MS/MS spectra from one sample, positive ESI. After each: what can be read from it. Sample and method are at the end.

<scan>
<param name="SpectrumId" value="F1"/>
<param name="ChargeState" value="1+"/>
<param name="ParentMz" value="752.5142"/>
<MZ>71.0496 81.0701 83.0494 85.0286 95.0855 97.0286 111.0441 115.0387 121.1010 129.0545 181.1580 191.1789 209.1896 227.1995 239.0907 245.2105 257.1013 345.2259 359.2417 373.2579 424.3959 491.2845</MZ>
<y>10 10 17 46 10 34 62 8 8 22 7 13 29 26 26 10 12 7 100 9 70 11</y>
<annotation>"C4H7O+" "C6H9+" "C5H7O+" "C4H5O2+" "C7H11+" "C5H5O2+" "C6H7O2+" "C5H7O3+" "C9H13+" "C6H9O3+" "C12H21O+" "C14H23+" "C14H25O+" "C14H27O2+" "C12H15O5+" "C14H29O3+" "C12H17O6+" "C18H33O6+" "C19H35O6+" "C20H37O6+" "" "C24H43O10+"</annotation>
</scan>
Ion C38H74NO13+, likely [M+NH4]+ of C38H70O13; structure open. Retention time: 20.4 min.

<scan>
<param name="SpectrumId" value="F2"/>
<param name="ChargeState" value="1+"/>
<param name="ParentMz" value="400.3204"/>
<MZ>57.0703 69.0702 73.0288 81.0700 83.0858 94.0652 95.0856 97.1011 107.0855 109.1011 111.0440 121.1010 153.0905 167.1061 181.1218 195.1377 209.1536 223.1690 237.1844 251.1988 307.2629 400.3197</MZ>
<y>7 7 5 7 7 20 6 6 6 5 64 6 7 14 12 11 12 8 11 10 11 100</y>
<annotation>"C4H9+" "C5H9+" "C3H5O2+" "C6H9+" "C6H11+" "C6H8N+" "C7H11+" "C7H13+" "C8H11+" "C8H13+" "C6H7O2+" "C9H13+" "C9H13O2+" "C10H15O2+" "C11H17O2+" "C12H19O2+" "C13H21O2+" "C14H23O2+" "C15H25O2+" "" "C20H35O2+ (C6H7N lost)" "C26H42NO2+ precursor"</annotation>
</scan>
Ion formula probably C26H42NO2+. Retention time: 20.6 min.

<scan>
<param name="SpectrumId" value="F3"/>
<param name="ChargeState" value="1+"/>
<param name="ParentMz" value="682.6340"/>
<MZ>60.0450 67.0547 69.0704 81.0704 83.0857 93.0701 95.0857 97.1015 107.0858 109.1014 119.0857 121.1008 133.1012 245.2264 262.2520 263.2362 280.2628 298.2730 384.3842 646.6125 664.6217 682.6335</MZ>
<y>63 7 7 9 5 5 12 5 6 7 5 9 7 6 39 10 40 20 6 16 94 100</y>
<annotation>"C2H6NO+" "C5H7+" "C5H9+" "C6H9+" "C6H11+" "C7H9+" "C7H11+" "C7H13+" "C8H11+" "C8H13+" "C9H11+" "C9H13+" "C10H13+" "C18H29+" "C18H32N+" "C18H31O+" "C18H34NO+" "C18H36NO2+" "C24H50NO2+" "C42H80NO3+ (2 H2O lost)" "C42H82NO4+ (H2O lost)" "C42H84NO5+ precursor"</annotation>
</scan>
Ion C42H84NO5+, likely [M+H]+ of C42H83NO5; structure open. Retention time: 20.8 min.

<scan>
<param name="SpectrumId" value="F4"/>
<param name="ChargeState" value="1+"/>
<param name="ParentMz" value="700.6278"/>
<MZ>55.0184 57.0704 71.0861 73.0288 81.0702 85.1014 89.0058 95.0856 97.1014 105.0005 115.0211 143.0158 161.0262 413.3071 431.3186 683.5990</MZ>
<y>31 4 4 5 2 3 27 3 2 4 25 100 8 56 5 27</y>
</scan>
Unassigned. Retention time: 20.8 min.

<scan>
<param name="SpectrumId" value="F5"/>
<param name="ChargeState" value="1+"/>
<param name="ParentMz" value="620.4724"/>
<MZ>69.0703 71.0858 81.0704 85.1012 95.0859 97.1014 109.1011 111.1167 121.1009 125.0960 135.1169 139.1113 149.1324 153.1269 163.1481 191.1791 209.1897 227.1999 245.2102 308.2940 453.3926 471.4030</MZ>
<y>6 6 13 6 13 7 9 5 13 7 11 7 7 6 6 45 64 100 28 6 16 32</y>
<annotation>"C5H9+" "C5H11+" "C6H9+" "C6H13+" "C7H11+" "C7H13+" "C8H13+" "C8H15+" "C9H13+" "C8H13O+" "C10H15+" "C9H15O+" "C11H17+" "C10H17O+" "C12H19+" "C14H23+" "C14H25O+" "C14H27O2+" "C14H29O3+" "C20H38NO+" "C28H53O4+" "C28H55O5+"</annotation>
</scan>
Ion C33H66NO9+, likely [M+NH4]+ of C33H62O9; structure open. Retention time: 20.9 min.
Chance of each structure for C33H62O9 [M+NH4]+: CCCCCCCCCCCC(CC(=O)O)OC(=O)CC(CCCCCCCCCCC)OC1OCC(O)C(O)C1O (10%); O=C(O)CCCCCCCCCCCCCOC(=O)CCCCCCCCCCCCCOC1OCC(O)C(O)C1O (in silico) (3%); something else (87%)

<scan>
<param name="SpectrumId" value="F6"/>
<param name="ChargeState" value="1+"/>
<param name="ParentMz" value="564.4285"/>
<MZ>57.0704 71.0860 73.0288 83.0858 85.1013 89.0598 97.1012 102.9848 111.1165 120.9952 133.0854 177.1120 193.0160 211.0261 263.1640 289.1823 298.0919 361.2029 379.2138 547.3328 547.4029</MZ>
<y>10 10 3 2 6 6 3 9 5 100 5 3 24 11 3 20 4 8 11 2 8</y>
<annotation>"C4H9+" "C5H11+" "" "" "C6H13+" "" "" "C3H3O2S+" "C8H15+" "C3H5O3S+" "" "" "C6H9O5S+" "" "" "C15H29O3S+" "" "" "C18H35O6S+" "" "C30H59O6S+ (NH3 lost)"</annotation>
</scan>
The ion is C30H62NO6S+. Class: Carboxylic acids and derivatives. Retention time: 21.1 min.

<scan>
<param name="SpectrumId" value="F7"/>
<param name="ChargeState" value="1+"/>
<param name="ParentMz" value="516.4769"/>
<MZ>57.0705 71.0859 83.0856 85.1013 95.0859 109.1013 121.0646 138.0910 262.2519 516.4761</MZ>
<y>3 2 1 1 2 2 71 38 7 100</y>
<annotation>"C4H9+" "C5H11+" "C6H11+" "C6H13+" "C7H11+" "C8H13+" "C8H9O+" "C8H12NO+" "" "C34H62NO2+ precursor"</annotation>
</scan>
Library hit: CCCCCCCCCCCCCCCCCCCCCCCCCC(=O)NCCc1ccc(O)cc1; C34H61NO2; [M+H]+. Chain, branch and double-bond positions are not determined. Retention time: 21.1 min.

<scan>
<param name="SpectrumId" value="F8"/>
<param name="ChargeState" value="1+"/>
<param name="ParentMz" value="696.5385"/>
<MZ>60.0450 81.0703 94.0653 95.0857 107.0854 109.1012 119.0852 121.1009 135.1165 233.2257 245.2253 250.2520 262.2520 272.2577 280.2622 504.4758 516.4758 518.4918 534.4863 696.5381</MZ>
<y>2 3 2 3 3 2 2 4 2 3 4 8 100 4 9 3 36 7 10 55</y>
<annotation>"" "" "" "" "" "" "" "" "" "" "" "C17H32N+" "C18H32N+" "" "C18H34NO+" "" "C34H62NO2+" "C34H64NO2+" "C34H64NO3+" "C40H74NO8+ precursor"</annotation>
</scan>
The ion is C40H74NO8+. Class: Sphingolipids. Retention time: 21.1 min.

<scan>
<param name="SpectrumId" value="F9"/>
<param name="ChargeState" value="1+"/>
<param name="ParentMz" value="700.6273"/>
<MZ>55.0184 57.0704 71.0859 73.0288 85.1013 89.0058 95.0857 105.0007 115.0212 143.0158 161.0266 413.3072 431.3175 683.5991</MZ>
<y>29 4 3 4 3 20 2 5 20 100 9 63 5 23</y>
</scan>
No annotation. Retention time: 21.2 min.

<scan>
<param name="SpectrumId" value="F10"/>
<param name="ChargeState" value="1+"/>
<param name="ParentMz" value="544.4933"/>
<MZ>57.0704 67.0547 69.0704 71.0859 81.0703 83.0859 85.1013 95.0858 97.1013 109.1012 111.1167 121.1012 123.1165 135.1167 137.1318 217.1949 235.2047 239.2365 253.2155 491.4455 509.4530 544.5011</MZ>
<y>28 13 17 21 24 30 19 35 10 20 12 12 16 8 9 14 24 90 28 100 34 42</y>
<annotation>"C4H9+" "C5H7+" "C5H9+" "C5H11+" "C6H9+" "C6H11+" "C6H13+" "C7H11+" "C7H13+" "C8H13+" "C8H15+" "C9H13+" "C9H15+" "C10H15+" "C10H17+" "C16H25+" "C16H27O+" "C16H31O+" "C16H29O2+" "C32H59O3+ (2 H2O + NH3 lost)" "" ""</annotation>
</scan>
Ion C32H66NO5+, likely [M+NH4]+ of C32H62O5; structure open. Retention time: 21.4 min.

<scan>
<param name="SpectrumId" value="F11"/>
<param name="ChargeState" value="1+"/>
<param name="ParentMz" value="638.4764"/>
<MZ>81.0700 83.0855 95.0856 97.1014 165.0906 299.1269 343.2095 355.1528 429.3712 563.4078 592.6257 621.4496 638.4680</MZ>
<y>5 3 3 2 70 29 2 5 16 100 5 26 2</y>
<annotation>"C6H9+" "" "" "" "C10H13O2+" "C18H19O4+" "" "C21H23O5+" "C29H49O2+" "C37H55O4+ (C3H9NO lost)" "" "C40H61O5+ (NH3 lost)" ""</annotation>
</scan>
Ion C40H64NO5+, likely [M+NH4]+ of C40H60O5; structure open. Class: Prenol lipids. Retention time: 21.4 min.

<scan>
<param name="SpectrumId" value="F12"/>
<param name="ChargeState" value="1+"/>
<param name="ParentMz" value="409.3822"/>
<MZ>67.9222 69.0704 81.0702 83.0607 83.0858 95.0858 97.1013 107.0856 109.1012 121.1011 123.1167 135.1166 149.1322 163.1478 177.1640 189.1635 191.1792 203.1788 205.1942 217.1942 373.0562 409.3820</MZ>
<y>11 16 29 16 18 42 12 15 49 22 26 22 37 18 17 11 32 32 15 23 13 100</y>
<annotation>"" "C5H9+" "C6H9+" "" "C6H11+" "C7H11+" "C7H13+" "C8H11+" "C8H13+" "C9H13+" "C9H15+" "C10H15+" "C11H17+" "C12H19+" "C13H21+" "C14H21+" "C14H23+" "C15H23+" "C15H25+" "C16H25+" "" "C30H49+ precursor"</annotation>
</scan>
The ion is C30H49+. Retention time: 21.5 min.

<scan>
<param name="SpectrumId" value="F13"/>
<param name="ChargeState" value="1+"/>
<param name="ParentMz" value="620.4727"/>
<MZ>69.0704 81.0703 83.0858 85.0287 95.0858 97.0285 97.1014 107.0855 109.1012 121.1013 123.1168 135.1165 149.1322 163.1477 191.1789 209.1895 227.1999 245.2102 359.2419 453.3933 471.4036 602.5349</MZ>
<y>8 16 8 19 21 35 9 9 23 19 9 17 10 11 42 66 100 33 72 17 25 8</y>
<annotation>"C5H9+" "C6H9+" "C6H11+" "C4H5O2+" "C7H11+" "C5H5O2+" "C7H13+" "C8H11+" "C8H13+" "C9H13+" "C9H15+" "C10H15+" "C11H17+" "C12H19+" "C14H23+" "C14H25O+" "C14H27O2+" "C14H29O3+" "C19H35O6+" "C28H53O4+" "C28H55O5+" ""</annotation>
</scan>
Ion C33H66NO9+, likely [M+NH4]+ of C33H62O9; structure open. Retention time: 21.5 min.
Chance of each structure for C33H62O9 [M+NH4]+: CCCCCCCCCCCC(CC(=O)O)OC(=O)CC(CCCCCCCCCCC)OC1OCC(O)C(O)C1O (10%); O=C(O)CCCCCCCCCCCCCOC(=O)CCCCCCCCCCCCCOC1OCC(O)C(O)C1O (in silico) (3%); something else (87%)

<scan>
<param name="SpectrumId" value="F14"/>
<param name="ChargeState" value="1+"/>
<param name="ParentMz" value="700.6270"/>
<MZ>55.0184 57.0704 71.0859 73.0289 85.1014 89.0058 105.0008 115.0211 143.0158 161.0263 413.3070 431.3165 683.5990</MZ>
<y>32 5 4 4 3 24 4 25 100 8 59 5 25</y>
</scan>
No confident match or formula. Retention time: 21.6 min.

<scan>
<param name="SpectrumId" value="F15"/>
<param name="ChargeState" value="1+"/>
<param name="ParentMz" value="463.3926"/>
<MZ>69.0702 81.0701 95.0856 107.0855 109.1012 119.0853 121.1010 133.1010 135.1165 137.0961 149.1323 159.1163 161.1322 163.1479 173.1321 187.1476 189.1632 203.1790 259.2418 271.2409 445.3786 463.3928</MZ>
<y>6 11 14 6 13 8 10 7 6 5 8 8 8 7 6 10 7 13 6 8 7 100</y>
<annotation>"C5H9+" "C6H9+" "C7H11+" "C8H11+" "C8H13+" "C9H11+" "C9H13+" "C10H13+" "C10H15+" "C9H13O+" "C11H17+" "C12H15+" "C12H17+" "C12H19+" "C13H17+" "C14H19+" "C14H21+" "C15H23+" "C19H31+" "C20H31+" "" "C33H51O+ precursor"</annotation>
</scan>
Ion formula probably C33H51O+. This ion alone may not settle the call. Retention time: 21.6 min.

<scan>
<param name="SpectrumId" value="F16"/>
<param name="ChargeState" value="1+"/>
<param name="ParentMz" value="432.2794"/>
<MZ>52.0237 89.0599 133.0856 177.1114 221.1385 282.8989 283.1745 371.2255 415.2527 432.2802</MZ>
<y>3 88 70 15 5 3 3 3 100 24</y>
<annotation>"" "C4H9O2+" "C6H13O3+" "C8H17O4+" "C10H21O5+" "" "" "" "C18H39O10+ (NH3 lost)" "C18H42NO10+ precursor"</annotation>
</scan>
Nonaethylene glycol, OCCOCCOCCOCCOCCOCCOCCOCCOCCO or a close isomer (C18H38O10, [M+NH4]+). Class: Organooxygen compounds. Retention time: 21.7 min.
Chance of each structure for C18H38O10 [M+NH4]+: Nonaethylene glycol, OCCOCCOCCOCCOCCOCCOCCOCCOCCO (43%); something else (57%)

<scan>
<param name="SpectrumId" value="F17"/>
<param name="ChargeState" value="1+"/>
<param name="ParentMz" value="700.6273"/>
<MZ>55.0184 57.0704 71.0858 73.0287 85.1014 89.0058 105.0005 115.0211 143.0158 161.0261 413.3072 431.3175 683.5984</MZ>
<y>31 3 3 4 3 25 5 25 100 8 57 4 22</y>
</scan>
Unassigned. Retention time: 21.8 min.

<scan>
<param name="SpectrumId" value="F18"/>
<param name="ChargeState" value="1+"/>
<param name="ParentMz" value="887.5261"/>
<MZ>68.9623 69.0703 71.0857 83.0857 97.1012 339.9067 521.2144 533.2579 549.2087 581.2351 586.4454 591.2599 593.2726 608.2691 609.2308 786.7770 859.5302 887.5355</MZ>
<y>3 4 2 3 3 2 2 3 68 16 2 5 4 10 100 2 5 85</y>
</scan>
Not annotated. Retention time: 21.8 min.

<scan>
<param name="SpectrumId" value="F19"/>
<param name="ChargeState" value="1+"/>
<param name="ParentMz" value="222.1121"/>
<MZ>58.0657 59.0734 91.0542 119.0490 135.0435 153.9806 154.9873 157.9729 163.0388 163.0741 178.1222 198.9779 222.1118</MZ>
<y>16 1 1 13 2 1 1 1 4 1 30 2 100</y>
<annotation>"C3H8N+" "" "" "C8H7O+" "C8H7O2+ (C4H9NO lost)" "" "" "" "C9H7O3+ (C3H9N lost)" "" "C11H16NO+ (CO2 lost)" "" "C12H16NO3+ precursor"</annotation>
</scan>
The ion is C12H16NO3+. Retention time: 21.9 min.
Chance of each structure for C12H16NO3 [M]+: C[N+](C)(C)CC(=O)c1ccc(C(=O)O)cc1 (in silico) (9%); C[N+](C)(C)C(C(=O)O)C(=O)c1ccccc1 (in silico) (7%); something else (84%)

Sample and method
Organism: Solanum
Mass spectrometer: Q Exactive Plus
Study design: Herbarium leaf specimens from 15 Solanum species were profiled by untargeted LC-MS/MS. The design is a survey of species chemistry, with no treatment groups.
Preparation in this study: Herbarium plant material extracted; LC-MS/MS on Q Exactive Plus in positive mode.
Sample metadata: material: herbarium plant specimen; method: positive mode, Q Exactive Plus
Project: RFA Herbarium Solanum samples 2018
MassIVE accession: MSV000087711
